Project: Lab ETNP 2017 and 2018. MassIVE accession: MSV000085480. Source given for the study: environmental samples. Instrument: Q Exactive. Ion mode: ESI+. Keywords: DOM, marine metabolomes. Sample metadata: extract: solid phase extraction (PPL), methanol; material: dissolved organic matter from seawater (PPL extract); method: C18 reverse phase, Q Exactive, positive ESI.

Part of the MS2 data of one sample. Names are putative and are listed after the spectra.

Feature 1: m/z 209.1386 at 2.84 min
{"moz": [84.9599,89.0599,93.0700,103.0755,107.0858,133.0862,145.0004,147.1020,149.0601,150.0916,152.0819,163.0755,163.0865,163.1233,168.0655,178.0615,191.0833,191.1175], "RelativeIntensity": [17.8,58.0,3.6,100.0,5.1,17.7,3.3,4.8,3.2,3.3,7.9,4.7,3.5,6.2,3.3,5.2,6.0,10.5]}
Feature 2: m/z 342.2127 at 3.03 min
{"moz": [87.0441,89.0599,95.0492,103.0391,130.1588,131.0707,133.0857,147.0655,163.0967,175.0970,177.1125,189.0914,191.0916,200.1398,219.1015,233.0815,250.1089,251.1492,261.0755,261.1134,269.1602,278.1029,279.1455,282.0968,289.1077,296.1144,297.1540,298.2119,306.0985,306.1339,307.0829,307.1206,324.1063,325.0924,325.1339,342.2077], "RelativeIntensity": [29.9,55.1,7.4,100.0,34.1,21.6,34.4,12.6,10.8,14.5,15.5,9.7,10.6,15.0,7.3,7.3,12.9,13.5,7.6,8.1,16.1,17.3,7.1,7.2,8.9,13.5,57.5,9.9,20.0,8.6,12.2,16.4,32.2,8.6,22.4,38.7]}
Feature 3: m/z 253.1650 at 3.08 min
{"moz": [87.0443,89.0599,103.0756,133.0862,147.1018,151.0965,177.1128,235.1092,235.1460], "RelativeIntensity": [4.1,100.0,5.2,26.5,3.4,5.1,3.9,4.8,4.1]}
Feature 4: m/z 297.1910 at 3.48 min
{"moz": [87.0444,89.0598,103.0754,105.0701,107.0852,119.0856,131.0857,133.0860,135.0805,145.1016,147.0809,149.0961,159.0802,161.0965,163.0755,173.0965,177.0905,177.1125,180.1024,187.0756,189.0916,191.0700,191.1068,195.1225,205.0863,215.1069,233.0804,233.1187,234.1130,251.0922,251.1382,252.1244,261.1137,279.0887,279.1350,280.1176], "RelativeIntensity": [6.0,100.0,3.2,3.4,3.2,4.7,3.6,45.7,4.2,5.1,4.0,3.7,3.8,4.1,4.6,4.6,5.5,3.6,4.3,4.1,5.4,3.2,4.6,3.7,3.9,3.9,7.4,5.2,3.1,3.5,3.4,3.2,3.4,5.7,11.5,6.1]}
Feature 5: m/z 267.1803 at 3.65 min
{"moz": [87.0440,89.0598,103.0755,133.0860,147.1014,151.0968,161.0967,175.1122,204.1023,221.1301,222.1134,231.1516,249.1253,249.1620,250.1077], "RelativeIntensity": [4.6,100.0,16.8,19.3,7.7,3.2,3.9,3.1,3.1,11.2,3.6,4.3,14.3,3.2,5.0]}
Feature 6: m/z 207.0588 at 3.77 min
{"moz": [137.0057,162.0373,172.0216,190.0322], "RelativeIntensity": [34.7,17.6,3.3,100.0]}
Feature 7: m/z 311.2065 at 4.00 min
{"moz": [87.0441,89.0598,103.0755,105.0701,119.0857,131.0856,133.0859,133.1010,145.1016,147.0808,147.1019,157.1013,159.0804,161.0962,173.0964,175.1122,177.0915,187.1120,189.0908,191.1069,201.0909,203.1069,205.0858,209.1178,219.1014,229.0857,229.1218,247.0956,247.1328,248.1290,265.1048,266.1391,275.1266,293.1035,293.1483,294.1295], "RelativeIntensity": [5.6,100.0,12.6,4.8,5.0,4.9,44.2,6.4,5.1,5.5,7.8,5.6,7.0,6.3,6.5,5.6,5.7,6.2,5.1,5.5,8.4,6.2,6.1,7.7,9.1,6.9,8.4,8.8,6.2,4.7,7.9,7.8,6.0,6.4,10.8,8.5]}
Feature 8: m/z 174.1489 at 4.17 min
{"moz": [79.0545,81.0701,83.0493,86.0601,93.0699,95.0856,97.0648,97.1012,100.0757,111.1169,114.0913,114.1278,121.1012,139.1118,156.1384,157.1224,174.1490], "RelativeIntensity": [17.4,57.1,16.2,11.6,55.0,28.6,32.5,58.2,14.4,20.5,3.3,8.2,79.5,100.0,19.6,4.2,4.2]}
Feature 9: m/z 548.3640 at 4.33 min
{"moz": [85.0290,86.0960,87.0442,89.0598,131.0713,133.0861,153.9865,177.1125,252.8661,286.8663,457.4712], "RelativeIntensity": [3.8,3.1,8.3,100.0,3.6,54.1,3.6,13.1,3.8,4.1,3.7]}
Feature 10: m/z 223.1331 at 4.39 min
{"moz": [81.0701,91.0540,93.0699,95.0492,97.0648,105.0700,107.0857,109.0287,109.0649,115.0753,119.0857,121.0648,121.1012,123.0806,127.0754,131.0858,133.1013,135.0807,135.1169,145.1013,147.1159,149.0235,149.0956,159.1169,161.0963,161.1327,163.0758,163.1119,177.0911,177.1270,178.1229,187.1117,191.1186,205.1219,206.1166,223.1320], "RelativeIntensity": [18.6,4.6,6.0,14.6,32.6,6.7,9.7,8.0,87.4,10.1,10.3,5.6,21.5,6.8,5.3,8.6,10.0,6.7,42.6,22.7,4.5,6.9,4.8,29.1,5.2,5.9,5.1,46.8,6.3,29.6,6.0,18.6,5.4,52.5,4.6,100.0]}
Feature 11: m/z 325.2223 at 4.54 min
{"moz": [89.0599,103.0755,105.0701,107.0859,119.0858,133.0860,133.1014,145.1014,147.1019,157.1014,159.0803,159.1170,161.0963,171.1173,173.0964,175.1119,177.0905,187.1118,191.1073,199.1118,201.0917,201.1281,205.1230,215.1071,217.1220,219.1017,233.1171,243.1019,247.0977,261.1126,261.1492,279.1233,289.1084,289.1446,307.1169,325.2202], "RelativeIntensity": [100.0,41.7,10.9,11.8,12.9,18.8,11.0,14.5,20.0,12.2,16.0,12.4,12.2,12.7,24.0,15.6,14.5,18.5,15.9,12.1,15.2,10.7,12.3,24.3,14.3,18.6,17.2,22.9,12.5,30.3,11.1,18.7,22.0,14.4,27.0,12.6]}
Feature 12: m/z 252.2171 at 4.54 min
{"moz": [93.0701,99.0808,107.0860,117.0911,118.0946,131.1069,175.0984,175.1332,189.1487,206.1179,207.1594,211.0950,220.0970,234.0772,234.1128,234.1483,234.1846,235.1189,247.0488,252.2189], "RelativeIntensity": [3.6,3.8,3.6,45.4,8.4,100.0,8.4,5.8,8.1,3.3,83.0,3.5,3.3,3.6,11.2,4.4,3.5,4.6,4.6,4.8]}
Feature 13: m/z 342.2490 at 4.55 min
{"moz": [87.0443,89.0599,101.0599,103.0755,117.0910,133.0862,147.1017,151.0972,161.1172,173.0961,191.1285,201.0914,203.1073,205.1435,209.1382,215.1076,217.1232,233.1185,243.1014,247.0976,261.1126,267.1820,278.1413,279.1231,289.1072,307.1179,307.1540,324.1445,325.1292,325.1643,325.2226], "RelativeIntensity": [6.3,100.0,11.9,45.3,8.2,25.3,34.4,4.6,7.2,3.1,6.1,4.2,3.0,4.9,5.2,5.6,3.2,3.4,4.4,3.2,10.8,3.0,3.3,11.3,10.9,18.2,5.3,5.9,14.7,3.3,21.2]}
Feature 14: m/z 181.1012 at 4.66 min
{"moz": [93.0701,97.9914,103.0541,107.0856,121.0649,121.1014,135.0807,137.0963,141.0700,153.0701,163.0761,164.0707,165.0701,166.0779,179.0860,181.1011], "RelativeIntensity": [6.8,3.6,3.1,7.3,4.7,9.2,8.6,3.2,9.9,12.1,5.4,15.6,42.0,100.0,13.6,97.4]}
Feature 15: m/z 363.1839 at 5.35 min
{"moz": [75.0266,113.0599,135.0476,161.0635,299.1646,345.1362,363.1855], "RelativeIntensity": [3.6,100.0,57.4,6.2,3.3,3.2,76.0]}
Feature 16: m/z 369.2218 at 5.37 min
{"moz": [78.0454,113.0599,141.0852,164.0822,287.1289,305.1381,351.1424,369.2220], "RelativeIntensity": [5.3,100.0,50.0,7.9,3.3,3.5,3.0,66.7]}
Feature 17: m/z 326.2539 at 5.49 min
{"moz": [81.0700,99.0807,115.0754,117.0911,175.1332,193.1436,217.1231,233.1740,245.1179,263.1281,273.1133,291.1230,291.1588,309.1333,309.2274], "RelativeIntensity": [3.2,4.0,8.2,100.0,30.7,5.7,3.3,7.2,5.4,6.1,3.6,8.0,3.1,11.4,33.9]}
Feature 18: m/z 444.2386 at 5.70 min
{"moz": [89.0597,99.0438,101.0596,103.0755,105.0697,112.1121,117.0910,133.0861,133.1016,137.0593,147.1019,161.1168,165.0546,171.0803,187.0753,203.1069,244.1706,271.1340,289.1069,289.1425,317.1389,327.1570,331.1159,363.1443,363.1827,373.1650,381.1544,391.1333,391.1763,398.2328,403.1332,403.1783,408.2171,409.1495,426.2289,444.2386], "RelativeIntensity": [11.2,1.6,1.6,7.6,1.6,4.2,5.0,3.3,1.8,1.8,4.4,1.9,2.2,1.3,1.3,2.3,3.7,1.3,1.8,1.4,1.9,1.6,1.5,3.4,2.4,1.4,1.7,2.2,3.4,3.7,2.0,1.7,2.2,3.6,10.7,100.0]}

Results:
1 (209.1386): Likely formula C9H20O5 ([M+H]+, ion C9H21O5+). (p = 0.97).
Chance of each structure for C9H20O5 [M+H]+: COCCOCCOCCOCCO: 44% | not listed: 56%
2 (342.2127): Composition C14H32NO8+; not identified further.
3 (253.1650): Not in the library, but it fragments like Tetraethyleneglycol monobutyl ether (CCCCOCCOCCOCCOCCO) offset by +1.9793 = +O -CH2. (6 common, 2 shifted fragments) Formula C11H24O6, [M+H]+. The scaffold is a hypothesis.
4 (297.1910): Likely formula C13H28O7 ([M+H]+, ion C13H29O7+). (p = 0.96).
Chance of each structure for C13H28O7 [M+H]+: hexaethylene glycol monomethyl ether, COCCOCCOCCOCCOCCOCCO: 14% | not listed: 86%
5 (267.1803): Likely formula C12H26O6 ([M+H]+, ion C12H27O6+). Class: Organooxygen compounds. (p = 0.95)
6 (207.0588): Composition C10H11N2OS+; not identified further.
7 (311.2065): Likely formula C14H30O7 ([M+H]+, ion C14H31O7+).
8 (174.1489): Composition C9H20NO2+; not identified further. Class: Fatty Acyls.
9 (548.3640): Likely formula C24H50O12 ([M+NH4]+, ion C24H54NO12+). Class: Organooxygen compounds. (p = 0.93).
Chance of each structure for C24H50O12 [M+NH4]+: CCOCCOCCOCCOCCOCCOCCOCCOCCOCCOCCOCCO (in silico): 13% | not listed: 87%
10 (223.1331): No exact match. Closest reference: Rupestonic acid, C=C(C(=O)O)C1CCC(C)C2CC(=O)C(C)=C2C1 ([M+H]+ 249.1485), shifted by -26.0157 (-C2H2). 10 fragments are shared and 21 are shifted. So [M+H]+ of C13H18O3. The link is tentative.
11 (325.2223): Fragments: 103.0755 C5H11O2+, 89.0599 C4H9O2+. Likely formula C15H32O7 ([M+H]+, ion C15H33O7+). (p = 0.94)
12 (252.2171): Likely formula C12H26O4 ([M+NH4]+, ion C12H30NO4+). Class: Organooxygen compounds.
13 (342.2490): Main product ions: 103.0755 C5H11O2+, 89.0599 C4H9O2+. Likely formula C15H32O7 ([M+NH4]+, ion C15H36NO7+). Class: Organooxygen compounds. (p = 0.92)
14 (181.1012): Composition C14H13+; not identified further.
15 (363.1839): Unassigned.
16 (369.2218): No confident match or formula.
17 (326.2539): Likely formula C15H32O6 ([M+NH4]+, ion C15H36NO6+). Class: Organooxygen compounds.
18 (444.2386): Ion formula probably C25H34NO6+.
